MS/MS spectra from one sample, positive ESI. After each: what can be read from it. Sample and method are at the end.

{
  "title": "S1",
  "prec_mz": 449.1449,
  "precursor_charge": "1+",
  "peakList": [[183.0288, 529, "C8H7O5+"], [184.0317, 66], [287.0912, 1000, "C16H15O5+ (C6H10O5 lost)"], [288.0954, 196]]
}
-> C22H25O10+; most likely C22H24O10 as [M+H]+. No structure assigned. RT 282 s.

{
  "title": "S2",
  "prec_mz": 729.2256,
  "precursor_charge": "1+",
  "peakList": [[259.0597, 1000, "C14H11O5+"], [260.0627, 169], [421.1125, 112, "C20H21O10+"], [583.1660, 77], [729.2240, 42, "precursor"]]
}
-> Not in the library, but it fragments like a known compound (CC1OC(OCC2OC(Oc3c(-c4ccc(O)c(O)c4)oc4cc(OC5OC(CO)C(O)C(O)C5O)cc(O)c4c3=O)C(O)C(O)C2O)C(O)C(O)C1O) offset by -43.9898 = -CO2. Formula C32H40O19, [M+H]+. Likely change: a carboxyl group missing. RT 217 s.

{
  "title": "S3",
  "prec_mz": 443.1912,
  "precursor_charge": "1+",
  "peakList": [[135.0799, 1000, "C9H11O+"], [159.1164, 150, "C12H15+"], [173.0959, 275, "C12H13O+"], [187.1117, 840, "C13H15O+"], [199.1119, 279, "C14H15O+"], [203.1067, 234, "C13H15O2+"], [215.1064, 634, "C14H15O2+"], [217.1219, 293, "C14H17O2+"], [227.1060, 165, "C15H15O2+"], [233.1167, 549, "C14H17O3+"], [245.1170, 513, "C15H17O3+ (C6H14O7 lost)"], [247.1328, 260, "C15H19O3+ (C6H12O7 lost)"], [263.1287, 306, "C15H19O4+ (C6H12O6 lost)"], [265.1432, 303, "C15H21O4+ (C6H10O6 lost)"]]
}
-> C21H31O10+; most likely C21H30O10 as [M+H]+. No structure assigned. Class: Prenol lipids. RT 223 s.
Possible structures for C21H30O10 [M+H]+ (probability): CC(C=CC1(O)C(C)=CC(=O)CC1(C)COC1OC(CO)C(O)C(O)C1O)=CC(=O)O (0.08); CC(C=CC1(O)C(COC2OC(CO)C(O)C(O)C2O)=CC(=O)CC1(C)C)=CC(=O)O (0.05); not listed (0.87)

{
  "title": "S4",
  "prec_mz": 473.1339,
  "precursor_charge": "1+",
  "peakList": [[108.0454, 421], [127.0431, 85], [134.0583, 130, "C6H6N4+•"], [145.0508, 132, "C7H5N4+"], [156.0111, 198, "C6H6NO2S+"], [156.0773, 1000, "C6H10N3O2+"], [157.0776, 87], [218.0239, 226], [254.1028, 439, "C12H16NO5+"], [311.0797, 268], [318.0632, 173, "C12H16NO7S+ (C6H9N3O2 lost)"], [353.0915, 673], [354.0958, 106], [473.1346, 809, "precursor"]]
}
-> C18H25N4O9S+; most likely C18H24N4O9S as [M+H]+. No structure assigned. RT 221 s.
Possible structures for C18H24N4O9S [M+H]+ (probability): COc1cc(NS(=O)(=O)c2ccc(NC3OC(CO)C(O)C(O)C3O)cc2)nc(OC)n1 (in silico) (0.18); not listed (0.82)

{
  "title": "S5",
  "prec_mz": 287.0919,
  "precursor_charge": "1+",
  "peakList": [[131.0493, 67, "C9H7O+ (C7H8O4 lost)"], [140.0093, 68], [168.0055, 591, "C7H4O5+•"], [169.0087, 40], [183.0287, 1000, "C8H7O5+ (C8H8 lost)"], [184.0317, 72], [186.0163, 144], [287.0904, 145, "precursor"]]
}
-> Level 2: Dihydrooroxylin A | C16H14O5 | [M+H]+ | COc1c(O)cc2c(c1O)C(=O)CC(c1ccccc1)O2 May be an in-source fragment of S1. RT 282 s.

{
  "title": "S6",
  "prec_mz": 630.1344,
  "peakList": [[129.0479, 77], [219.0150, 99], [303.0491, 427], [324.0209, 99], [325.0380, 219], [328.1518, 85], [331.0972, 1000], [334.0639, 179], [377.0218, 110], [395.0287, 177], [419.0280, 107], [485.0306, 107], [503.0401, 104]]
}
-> Unknown. RT 227 s.

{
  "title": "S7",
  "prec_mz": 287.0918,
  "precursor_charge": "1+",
  "peakList": [[103.0534, 40, "C8H7+ (C8H8O5 lost)"], [131.0503, 75], [140.0097, 98], [168.0047, 618, "C7H4O5+•"], [183.0282, 1000, "C8H7O5+ (C8H8 lost)"], [184.0320, 91], [186.0161, 158], [287.0910, 94, "precursor"]]
}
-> C16H14O5, seen as [M+H]+. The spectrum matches Dihydrooroxylin A, COc1c(O)cc2c(c1O)C(=O)CC(c1ccccc1)O2 (MSI level 2). RT 341 s.

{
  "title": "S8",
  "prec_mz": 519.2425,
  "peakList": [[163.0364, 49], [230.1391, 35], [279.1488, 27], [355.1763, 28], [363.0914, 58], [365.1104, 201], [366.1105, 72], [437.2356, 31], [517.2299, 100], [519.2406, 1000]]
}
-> Not annotated. RT 213 s.

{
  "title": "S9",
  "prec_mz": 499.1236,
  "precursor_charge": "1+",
  "peakList": [[135.0436, 84, "C8H7O2+"], [145.0277, 65, "C9H5O2+"], [163.0390, 1000, "C9H7O3+"], [164.0426, 129], [319.0798, 114, "C16H15O7+ (C9H8O4 lost)"]]
}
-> [M+H-H2O]+ of Isochlorogenic acid A (C25H24O12); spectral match. O=C(C=Cc1ccc(O)c(O)c1)OC1CC(O)(C(=O)O)CC(OC(=O)C=Cc2ccc(O)c(O)c2)C1O Ambiguous: Cynarin (O=C(C=Cc1ccc(O)c(O)c1)OC1CC(OC(=O)C=Cc2ccc(O)c(O)c2)(C(=O)O)CC(O)C1O) fits too. RT 241 s.

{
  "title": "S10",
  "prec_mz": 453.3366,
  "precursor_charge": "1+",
  "peakList": [[107.0861, 262, "C8H11+"], [119.0850, 385, "C9H11+"], [121.1006, 261, "C9H13+"], [133.1009, 264, "C10H13+"], [145.1004, 425, "C11H13+"], [159.1178, 272], [175.1477, 337, "C13H19+"], [187.1469, 492], [189.1638, 565, "C14H21+"], [201.1635, 1000, "C15H21+"], [213.1637, 292, "C16H21+"], [215.1790, 420, "C16H23+"], [219.1741, 676, "C15H23O+"], [407.3330, 678]]
}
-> The ion is C30H45O3+. Class: Prenol lipids. RT 365 s.

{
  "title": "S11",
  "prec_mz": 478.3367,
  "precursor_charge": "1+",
  "peakList": [[127.0400, 44], [224.1172, 60], [280.2636, 242, "C18H34NO+ (C6H14O7 lost)"], [281.2668, 91], [298.2726, 305, "C18H36NO2+ (C6H12O6 lost)"], [299.2762, 75], [316.2849, 1000, "C18H38NO3+ (C6H10O5 lost)"], [317.2877, 190], [318.2929, 41], [340.2872, 44], [358.2967, 95], [460.3248, 49, "C24H46NO7+ (H2O lost)"], [478.3367, 228, "precursor"]]
}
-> C24H48NO8+; most likely C24H47NO8 as [M+H]+. No structure assigned. RT 350 s.

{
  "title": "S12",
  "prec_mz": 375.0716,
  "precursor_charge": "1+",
  "peakList": [[137.0237, 396, "C7H5O3+"], [241.0503, 147, "C14H9O4+ (C4H6O5 lost)"], [253.0508, 164], [267.0639, 98, "C16H11O4+ (C2H4O5 lost)"], [269.0451, 919, "C15H9O5+ (C3H6O4 lost)"], [270.0506, 326], [271.0589, 117, "C15H11O5+ (C3H4O4 lost)"], [285.0777, 94], [297.0394, 556, "C16H9O6+ (C2H6O3 lost)"], [298.0471, 1000, "C16H10O6+•"], [299.0489, 199], [301.0706, 104, "C16H13O6+ (C2H2O3 lost)"], [329.0670, 642], [330.0670, 138]]
}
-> C18H15O9+; most likely C18H14O9 as [M+H]+. No structure assigned. RT 234 s.
Possible structures for C18H14O9 [M+H]+ (probability): COC(=O)C1(O)OC(=O)C(c2ccc(O)c(O)c2)=C1c1ccc(O)c(O)c1 (in silico) (0.10); not listed (0.90)

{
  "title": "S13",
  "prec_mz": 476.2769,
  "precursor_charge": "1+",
  "peakList": [[95.0853, 63, "C7H11+"], [107.0858, 42, "C8H11+"], [121.1010, 64, "C9H13+"], [133.1008, 42, "C10H13+"], [135.1166, 49, "C10H15+"], [173.0202, 45, "C3H10O6P+"], [261.2214, 50, "C18H29O+"], [304.2637, 224, "C20H34NO+ (C3H9O6P lost)"], [305.2664, 51], [335.2578, 1000, "C21H35O3+ (C2H8NO4P lost)"], [336.2620, 260]]
}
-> [M+H]+ of LPE 18:3, C23H42NO7P (rule-based lipid annotation). RT 390 s.

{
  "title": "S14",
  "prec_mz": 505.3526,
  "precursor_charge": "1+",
  "peakList": [[119.0847, 123, "C9H11+"], [147.1170, 101, "C11H15+"], [173.1336, 98], [187.1474, 242, "C14H19+"], [189.1637, 269, "C14H21+"], [199.1458, 111], [201.1641, 221, "C15H21+"], [203.1800, 130, "C15H23+"], [215.1408, 116], [217.1578, 166, "C15H21O+"], [423.3272, 131, "C29H43O2+ (CH6O4 lost)"], [439.3222, 1000, "C29H43O3+ (CH6O3 lost)"], [440.3240, 337], [469.3334, 180]]
}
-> C30H49O6+; most likely C30H48O6 as [M+H]+. No structure assigned. RT 355 s.

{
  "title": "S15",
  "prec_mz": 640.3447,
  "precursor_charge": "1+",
  "peakList": [[122.0610, 110], [140.0710, 122, "C7H10NO2+"], [152.0687, 118], [188.0921, 409, "C8H14NO4+"], [189.0944, 69], [206.1003, 96], [220.0388, 96], [337.2737, 1000, "C21H37O3+"], [338.2770, 250], [538.2911, 162, "C28H45NO7P+ (CH10O5 lost)"], [539.2896, 60], [556.3012, 395, "C28H47NO8P+ (CH8O4 lost)"], [557.3062, 141], [604.3206, 73]]
}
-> C29H55NO12P+; most likely C29H54NO12P as [M+H]+. No structure assigned. RT 400 s.
Possible structures for C29H54NO12P [M+H]+ (probability): CCCCCC=CCC=CCCCCCCCC(=O)OCC(O)COP(=O)(O)OCCNCC1(O)OCC(O)C(O)C1O (0.44); CCCCCC=CCC=CCCCCCCCC(=O)OC(CO)COP(=O)(O)OCCNCC1(O)OCC(O)C(O)C1O (0.27); Hexosyl LPE 18:2, CCCCCC=CCC=CCCCCCCCC(=O)OC(CO)COP(=O)(O)OCCNC1OC(CO)C(O)C(O)C1O (0.06); not listed (0.23)

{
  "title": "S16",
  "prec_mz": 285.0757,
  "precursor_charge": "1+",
  "peakList": [[145.0287, 25, "C9H5O2+ (C7H8O3 lost)"], [163.0397, 37, "C9H7O3+ (C7H6O2 lost)"], [167.0339, 106, "C8H7O4+ (C8H6O lost)"], [201.0883, 22], [211.0747, 27, "C14H11O2+ (C2H2O3 lost)"], [224.0452, 23], [229.0856, 120, "C14H13O3+ (C2O2 lost)"], [230.0885, 23], [242.0570, 146, "C14H10O4+•"], [243.0600, 21], [257.0810, 62, "C15H13O4+ (CO lost)"], [267.0644, 31, "C16H11O4+ (H2O lost)"], [270.0535, 37], [285.0755, 1000, "precursor"]]
}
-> Level 3: C16H12O5 | [M+H]+ | Prunetin or isomer | COc1cc(O)c2c(=O)c(-c3ccc(O)cc3)coc2c1. RT 349 s.

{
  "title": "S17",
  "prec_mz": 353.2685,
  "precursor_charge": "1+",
  "peakList": [[93.0696, 306, "C7H9+"], [95.0855, 382, "C7H11+"], [107.0846, 234, "C8H11+"], [109.1016, 296, "C8H13+"], [121.1008, 273, "C9H13+"], [131.0849, 216, "C10H11+"], [135.1168, 374, "C10H15+"], [145.1008, 337, "C11H13+"], [149.1322, 327, "C11H17+"], [159.1178, 241], [163.1480, 217, "C12H19+ (C9H18O4 lost)"], [173.1320, 238, "C13H17+ (C8H20O4 lost)"], [243.2096, 219, "C18H27+ (C3H10O4 lost)"], [261.2203, 1000, "C18H29O+ (C3H8O3 lost)"]]
}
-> The ion is C21H37O4+. RT 387 s.

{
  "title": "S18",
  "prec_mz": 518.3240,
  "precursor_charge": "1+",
  "peakList": [[86.0964, 41, "C5H12N+"], [104.1069, 211, "C5H14NO+"], [124.9996, 72, "C2H6O4P+"], [184.0731, 1000, "C5H15NO4P+"], [185.0765, 67], [500.3130, 42, "C26H47NO6P+ (H2O lost)"], [518.3237, 192, "precursor"]]
}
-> LPC 18:3, C26H48NO7P, [M+H]+; lysophosphatidylcholine by its class-specific fragments. Double-bond position and branching are not determined. RT 391 s.

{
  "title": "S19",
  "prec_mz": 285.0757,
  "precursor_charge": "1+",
  "peakList": [[163.0389, 32, "C9H7O3+ (C7H6O2 lost)"], [167.0338, 107, "C8H7O4+ (C8H6O lost)"], [183.0808, 20, "C13H11O+ (C3H2O4 lost)"], [214.0636, 21], [224.0478, 26], [229.0866, 121, "C14H13O3+ (C2O2 lost)"], [230.0923, 30], [242.0577, 159, "C14H10O4+•"], [243.0601, 26], [252.0421, 22], [257.0797, 85, "C15H13O4+ (CO lost)"], [267.0646, 25, "C16H11O4+ (H2O lost)"], [270.0516, 48, "C15H10O5+•"], [285.0754, 1000, "precursor"]]
}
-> Formula C16H12O5, ion [M+H]+. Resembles Prunetin (COc1cc(O)c2c(=O)c(-c3ccc(O)cc3)coc2c1) but not peak for peak; possibly an isomer. RT 257 s.

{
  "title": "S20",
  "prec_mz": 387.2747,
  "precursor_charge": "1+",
  "peakList": [[178.1198, 192, "C9H17NNaO+"], [205.1313, 1000, "C10H18N2NaO+ (C10H18N2O lost)"], [206.1340, 104]]
}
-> The ion is C20H36N4NaO2+. RT 248 s.

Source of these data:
Source given for the study: food metagenome
Acquired on: maXis
Preparation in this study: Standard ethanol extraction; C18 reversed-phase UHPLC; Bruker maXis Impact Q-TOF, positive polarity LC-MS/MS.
Material: cherry
Method: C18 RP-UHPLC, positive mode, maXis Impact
Treatment: cooked
Extract: ethanol
Study: GFOP - Food - Plate12 fruit vegetable
MassIVE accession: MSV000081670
